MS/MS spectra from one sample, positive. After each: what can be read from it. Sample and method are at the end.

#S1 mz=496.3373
184.0717	100
353.3031	40	C22H41O3+
104.1084	31
258.1111	21
124.9992	19	C2H6O4P+
354.3088	18
496.3411	18	C24H51NO7P+ (precursor)
331.1852	15
258.1526	15
261.3018	13
317.1030	13
493.2404	13
86.0969	13	C5H12N+
185.0766	12
438.2185	12
373.2021	12
242.2847	12	C16H36N+
478.3249	12
389.1682	11
330.3284	11
454.2461	11
139.0393	11	C7H7O3+
223.7868	11
109.1029	10
327.2947	10
461.1568	10
409.2880	10
291.9483	10
319.2234	10
389.2035	10
423.2187	10
261.1476	10	C16H21O3+
462.1349	10
162.9917	9
99.8661	9
175.1457	9
Assignment: Lipid: LPC 16:0 (C24H50NO7P, [M+H]+). RT = 436 s

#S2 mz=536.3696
184.0733	100	C5H15NO4P+
104.1075	57	C5H14NO+
536.3749	22	C27H55NO7P+ (precursor)
184.0999	20
242.2800	17
258.1072	15
181.1417	13
471.7699	11
215.1413	11
327.1892	11
474.2847	11
315.1628	10
329.2239	10	C18H34O3P+
177.0926	10
87.1021	10
149.1359	10
293.2235	10	C15H34O3P+
534.3555	10
154.0947	10
518.3632	10	C27H53NO6P+ (loss of H2O)
86.0980	10
498.1602	9
404.1727	9
435.2195	9
524.1803	9
185.1013	9
492.1974	9
323.2245	9
168.8165	9
274.2145	9
185.0782	8
237.2247	8
243.2839	8
422.1849	8
290.9982	8
327.2288	8	C15H36O5P+
Assignment: Fragments are those of a lysophosphatidylcholine. Mass fits LPC 19:1, C27H54NO7P, as [M+H]+. RT = 437 s

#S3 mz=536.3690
184.0737	100	C5H15NO4P+
536.3671	35	C27H55NO7P+ (precursor)
185.0777	27
353.3023	20
124.9986	19
104.1082	19
518.3548	15
459.2851	14	C24H44O6P+ (loss of C3H11NO)
242.2836	13	C16H36N+
174.1030	11	C12H14O+•
301.8091	11
207.1406	11
136.9285	10
86.0996	10
199.0316	10
234.1395	10
134.0433	10
243.2904	10
260.8684	10
424.1437	10
109.9581	9
184.1129	9	C13H14N+
245.2333	9
485.1710	9
519.3718	9
475.2089	9
181.0428	8
244.9875	8
158.0784	8
169.0233	8
413.3198	8	C24H46O3P+
487.2749	8
233.1915	8
363.2697	8
453.1329	8
113.0837	7
Assignment: [M+H]+ of LPC 19:1, C27H54NO7P (rule-based lipid annotation). RT = 438 s

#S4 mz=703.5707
184.0731	100	C5H15NO4P+
401.2697	43
402.2673	39
376.2462	23
426.2166	19
321.2381	19
277.2285	18
425.2211	17
377.2637	16
265.0236	15
322.2770	15
404.2812	15
627.3495	15
201.8508	15
86.0978	15
117.0947	15
90.0638	14
299.0598	14
266.3099	14
85.1010	13	C6H13+
669.4326	13
107.0902	13
222.1458	12
323.1749	12
349.2458	12
255.1406	12
221.1248	12
232.0608	12
355.2711	12	C16H40N2O4P+
528.3262	12
701.4582	12
113.1304	11
303.2962	11
279.2602	11
381.2024	11
225.2228	11
Assignment: [M+H]+ of SM 34:1;O2, C39H79N2O6P (rule-based lipid annotation). Only the total of carbons and double bonds is known. RT = 480 s

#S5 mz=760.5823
184.0744	100	C5H15NO4P+
760.5871	16	C42H83NO8P+ (precursor)
185.0757	11
425.2136	10
709.3409	10
721.6609	9
380.2639	9
393.2029	8	C18H34O7P+
403.2616	8
537.3292	8
97.0165	8
333.2476	8
79.9497	7
393.2345	7
755.8706	7
497.1279	7
186.0793	7
225.0261	7
420.9490	7
191.1791	7	C14H23+
383.2220	7	C24H31O4+
398.2606	7
401.2749	7
758.3210	7
149.0002	7	C4H6O4P+
360.2003	7
382.3289	7
758.2006	7
637.5881	7
662.3233	7
283.2584	7
344.2267	7
386.1827	7
423.2728	7
499.3908	7	C29H56O4P+
639.3361	7
Assignment: Lipid: PC 34:1 (C42H82NO8P, [M+H]+). RT = 484 s

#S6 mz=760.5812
184.0742	100	C5H15NO4P+
760.5919	15	C42H83NO8P+ (precursor)
185.0787	12
758.5635	9
403.2702	8
223.1333	8	C13H19O3+
102.0834	8
304.9807	8
431.2487	8
456.2867	8
498.3600	7
111.1222	7
684.3524	7
242.2880	6
125.0000	6	C2H6O4P+
636.3279	6
580.4422	6
643.4230	6
359.2572	6	C23H35O3+
323.1031	6	C16H20O5P+
131.0908	5
289.2918	5
333.2834	5
672.4801	5
666.6317	5
537.3698	5
384.1028	5
433.2588	5
545.1254	5
117.0734	5
432.2471	5
698.4931	5
546.9137	5
622.4145	5
208.0056	4
643.4684	4	C36H68O7P+
Assignment: Level 3: PC 34:1 | C42H82NO8P | [M+H]+. RT = 501 s

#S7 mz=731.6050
184.0742	100	C5H15NO4P+
339.2852	18
591.5724	16
389.3067	13
204.1010	12	C12H14NO2+
185.0801	11
190.1197	10
296.1726	10
98.9863	10
296.2581	9	C18H34NO2+
124.0929	8
367.1110	8
240.7655	8
373.2725	8	C24H37O3+
543.4893	8	C33H68O3P+
203.1324	8
381.3386	8
166.0646	8	C12H8N+
413.2519	8
176.0338	8	C9H6NO3+
265.1825	8
317.1605	8	C14H26N2O4P+
427.2494	8
507.2759	8
549.1764	8
728.7167	8
179.0667	7
354.2119	7
367.0386	7
480.0930	7
337.2624	7
729.3715	7
337.7188	7
366.8254	7
544.5046	7
387.1797	7
Assignment: Level 3: SM 36:1;O2 | C41H83N2O6P | [M+H]+. RT = 528 s

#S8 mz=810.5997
184.0732	100	C5H15NO4P+
433.3434	10	C24H50O4P+
421.3118	10	C29H41O2+
157.1026	10
695.5529	9	C45H76O3P+
810.5963	9	C46H85NO8P+ (precursor)
455.2643	9
477.2829	9
669.6328	9
515.3482	9	C28H52O6P+
535.3492	9
375.0717	8
124.9956	8
163.1062	8
388.1695	8
453.2264	8
216.9238	8
461.2302	8	C22H38O8P+
355.0425	8
207.9971	7
471.1576	7
752.6764	7
184.0267	7
239.2808	7
323.1498	7
768.4539	7
807.5690	7
377.3195	7
577.5250	7
706.4633	7
451.3029	7
627.5306	7
806.5722	7
376.2815	7
383.1724	7
394.2874	7
Assignment: Fragments are those of a phosphatidylcholine. Mass fits PC 38:4, C46H84NO8P, as [M+H]+. RT = 564 s

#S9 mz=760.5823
184.0748	100	C12H10NO+
757.0013	29
185.0785	16
757.4932	14
758.4752	11
231.0054	9	C8H8O6P+
184.1051	8
82.9474	8
425.9314	8
426.2228	8	C18H37NO8P+
178.0997	7
248.9146	7
340.3029	7
489.3053	7
302.8085	7
576.8761	7
99.0793	7
757.3090	7
757.9648	7
52.0097	7
323.1252	7	C13H24O7P+
469.3477	7
268.2666	6
389.2133	6
418.0950	6
477.3138	6
592.5168	6
756.9152	6
87.0467	6
369.7820	6
417.2379	6	C21H38O6P+
618.5903	6
125.0758	6
363.1720	6	C20H28O4P+
457.2307	6
591.4755	6	C33H68O6P+
Assignment: Level 3: PC 34:1 | C42H82NO8P | [M+H]+. RT = 628 s

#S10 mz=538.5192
264.2700	100	C18H34N+
265.2720	35
282.2805	25	C18H36NO+
252.2687	22	C17H34N+
256.2574	20
283.2922	13
319.8056	11
97.1047	10
184.8882	10
91.0533	10	C7H7+
381.8008	10
135.0004	9
159.0347	9
502.5013	9	C34H64NO+ (loss of 2 H2O)
389.2479	8
312.3046	8
491.2554	8
499.2625	8
265.3283	8
490.4891	8
324.1874	8
371.1732	8
260.7695	7
176.0761	7
536.3118	7
216.9294	7
343.1767	7
365.1523	7
408.7921	7
259.0902	7
266.2454	7
328.1617	7
378.2126	7
372.1559	6
356.0664	6
497.4076	6
Assignment: Head-group and chain ions give ceramide: Cer 18:1;O2/16:0, C34H67NO3, [M+H]+. RT = 765 s

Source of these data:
Organism: Mus musculus
Instrument: maXis
Run details: genotype: germ free; health: healthy; method: extraction methanol-water (1:1); C18 positive ESI; extract: methanol-water (1:1); sex: female
Title: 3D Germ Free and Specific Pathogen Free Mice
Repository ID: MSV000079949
